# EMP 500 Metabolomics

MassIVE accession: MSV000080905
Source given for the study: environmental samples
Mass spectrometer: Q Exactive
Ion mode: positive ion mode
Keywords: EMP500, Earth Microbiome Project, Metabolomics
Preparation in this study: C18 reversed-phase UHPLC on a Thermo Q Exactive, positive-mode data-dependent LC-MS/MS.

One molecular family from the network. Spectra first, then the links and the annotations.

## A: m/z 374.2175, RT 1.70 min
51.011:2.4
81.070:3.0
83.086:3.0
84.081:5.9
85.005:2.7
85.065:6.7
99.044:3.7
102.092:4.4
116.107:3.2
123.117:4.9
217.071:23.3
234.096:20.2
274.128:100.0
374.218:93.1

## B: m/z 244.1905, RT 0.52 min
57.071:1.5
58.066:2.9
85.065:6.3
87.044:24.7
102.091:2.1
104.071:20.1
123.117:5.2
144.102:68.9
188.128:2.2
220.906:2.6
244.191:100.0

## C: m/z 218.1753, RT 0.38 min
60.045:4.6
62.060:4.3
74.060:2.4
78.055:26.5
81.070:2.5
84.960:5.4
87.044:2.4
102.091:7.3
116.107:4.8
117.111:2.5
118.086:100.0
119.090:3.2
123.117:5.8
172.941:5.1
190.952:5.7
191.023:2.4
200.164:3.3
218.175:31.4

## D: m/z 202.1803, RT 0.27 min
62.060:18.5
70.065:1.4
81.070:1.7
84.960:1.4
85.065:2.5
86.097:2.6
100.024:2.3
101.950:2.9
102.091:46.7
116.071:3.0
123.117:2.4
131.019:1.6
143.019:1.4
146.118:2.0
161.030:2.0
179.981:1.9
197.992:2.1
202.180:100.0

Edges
D to C: +15.995, +O
D to A: +172.037, +C7H8O5
D to B: +42.010, +C2H2O

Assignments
D: Formula C11H23NO2, ion [M+H]+. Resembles 4-Hydroxy-1-(2-hydroxyethyl)-2,2,6,6-tetramethylpiperidine (CC1(C)CC(O)CC(C)(C)N1CCO) but not peak for peak; possibly an isomer.
C: Peaks explained: 118.086 C5H12NO2+, 78.055 C2H8NO2+. Ion C11H24NO3+, likely [M+H]+ of C11H23NO3; structure open. Confidence 0.93.
A: Best ion formula, uncertain: C18H32NO7+.
B: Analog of 4-Hydroxy-1-(2-hydroxyethyl)-2,2,6,6-tetramethylpiperidine (CC1(C)CC(O)CC(C)(C)N1CCO); mass difference +42.0106, +C2H2O. (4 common, 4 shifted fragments) Formula C13H25NO3, [M+H]+. Treat the relationship as a lead only.
